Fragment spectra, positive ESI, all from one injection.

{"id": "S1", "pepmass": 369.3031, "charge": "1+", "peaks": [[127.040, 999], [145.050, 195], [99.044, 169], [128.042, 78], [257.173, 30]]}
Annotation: Ion C22H41O4+, likely [M+H]+ of C22H40O4; structure open. Observed at 804 s.
Assigned peaks: m/z 145.050 C6H9O4+ | m/z 127.040 C6H7O3+ | m/z 99.044 C5H7O2+

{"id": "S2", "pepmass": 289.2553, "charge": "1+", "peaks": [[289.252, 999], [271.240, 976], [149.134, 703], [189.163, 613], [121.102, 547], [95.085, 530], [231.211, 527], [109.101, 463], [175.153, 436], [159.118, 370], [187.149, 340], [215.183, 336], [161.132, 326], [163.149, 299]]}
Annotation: Composition C20H33O+; not identified further. Observed at 828 s.
Assigned peaks: m/z 289.252 precursor | m/z 271.240 C20H31+ | m/z 231.211 C17H27+ | m/z 189.163 C14H21+ | m/z 187.149 C14H19+ | m/z 163.149 C12H19+ | m/z 161.132 C12H17+ | m/z 109.101 C8H13+ | m/z 95.085 C7H11+

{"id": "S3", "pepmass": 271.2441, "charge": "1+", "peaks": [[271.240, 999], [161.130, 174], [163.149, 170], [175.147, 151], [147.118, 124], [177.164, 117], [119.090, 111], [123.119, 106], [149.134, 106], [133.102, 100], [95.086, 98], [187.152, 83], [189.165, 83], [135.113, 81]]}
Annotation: Composition C20H31+; not identified further. Observed at 828 s.
Assigned peaks: m/z 271.240 precursor | m/z 189.165 C14H21+ | m/z 177.164 C13H21+ | m/z 175.147 C13H19+ | m/z 163.149 C12H19+ | m/z 161.130 C12H17+ | m/z 147.118 C11H15+ | m/z 133.102 C10H13+ | m/z 95.086 C7H11+

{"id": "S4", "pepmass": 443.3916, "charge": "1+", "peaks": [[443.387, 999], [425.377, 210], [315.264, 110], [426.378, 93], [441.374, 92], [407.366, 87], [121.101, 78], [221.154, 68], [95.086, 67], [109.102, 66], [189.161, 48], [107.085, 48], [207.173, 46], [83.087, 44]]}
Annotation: Ion C30H51O2+, likely [M+H]+ of C30H50O2; structure open. Observed at 835 s.
Assigned peaks: m/z 443.387 precursor | m/z 425.377 C30H49O+ | m/z 407.366 C30H47+ | m/z 315.264 C22H35O+ | m/z 221.154 C14H21O2+ | m/z 207.173 C14H23O+ | m/z 189.161 C14H21+ | m/z 109.102 C8H13+ | m/z 107.085 C8H11+ | m/z 95.086 C7H11+ | m/z 83.087 C6H11+

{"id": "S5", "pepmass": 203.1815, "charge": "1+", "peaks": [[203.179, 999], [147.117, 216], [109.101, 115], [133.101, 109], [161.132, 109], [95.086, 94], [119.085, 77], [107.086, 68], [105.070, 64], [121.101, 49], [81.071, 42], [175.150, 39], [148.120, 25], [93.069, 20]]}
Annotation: Composition C15H23+; not identified further. Observed at 837 s.
Assigned peaks: m/z 203.179 precursor | m/z 161.132 C12H17+ | m/z 147.117 C11H15+ | m/z 133.101 C10H13+ | m/z 119.085 C9H11+ | m/z 109.101 C8H13+ | m/z 107.086 C8H11+ | m/z 105.070 C8H9+ | m/z 95.086 C7H11+ | m/z 93.069 C7H9+ | m/z 81.071 C6H9+

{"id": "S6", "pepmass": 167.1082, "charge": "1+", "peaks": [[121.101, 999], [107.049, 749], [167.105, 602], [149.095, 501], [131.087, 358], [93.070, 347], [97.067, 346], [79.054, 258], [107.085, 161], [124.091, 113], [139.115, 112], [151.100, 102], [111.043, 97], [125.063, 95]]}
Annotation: Composition C10H15O2+; not identified further. Observed at 840 s.
Assigned peaks: m/z 167.105 precursor | m/z 149.095 C10H13O+ | m/z 131.087 C10H11+ | m/z 111.043 C6H7O2+ | m/z 107.085 C8H11+ | m/z 107.049 C7H7O+ | m/z 93.070 C7H9+ | m/z 79.054 C6H7+

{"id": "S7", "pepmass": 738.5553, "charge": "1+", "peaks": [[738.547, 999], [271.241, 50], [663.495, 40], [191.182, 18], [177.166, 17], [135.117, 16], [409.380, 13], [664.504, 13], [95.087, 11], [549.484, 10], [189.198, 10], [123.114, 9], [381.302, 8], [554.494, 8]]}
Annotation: Composition C40H77NNaO9+; not identified further. Another ion of the same compound would help confirm this. Observed at 858 s.
Assigned peaks: m/z 738.547 precursor | m/z 664.504 C37H71NNaO7+ | m/z 135.117 C10H15+ | m/z 95.087 C7H11+

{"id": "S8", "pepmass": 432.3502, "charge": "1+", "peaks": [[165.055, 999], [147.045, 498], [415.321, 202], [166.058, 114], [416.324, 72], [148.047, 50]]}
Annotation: Ion C27H46NO3+, likely [M+NH4]+ of C27H42O3; structure open. Observed at 866 s.
Ranked candidates for C27H42O3 [M+NH4]+: [(Z)-octadec-9-enyl] (E)-3-(4-hydroxyphenyl)prop-2-enoate, CCCCCCCCC=CCCCCCCCCOC(=O)C=Cc1ccc(O)cc1 (19%) | other (81%)
Assigned peaks: m/z 415.321 C27H43O3+ | m/z 165.055 C9H9O3+ | m/z 147.045 C9H7O2+

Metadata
Source given for the study: eudicotyledons
Acquired on: Maxis II q-TOF
Preparation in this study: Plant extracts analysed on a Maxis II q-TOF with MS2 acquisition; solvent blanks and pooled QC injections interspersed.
Material: stem
Title: Various plant parts
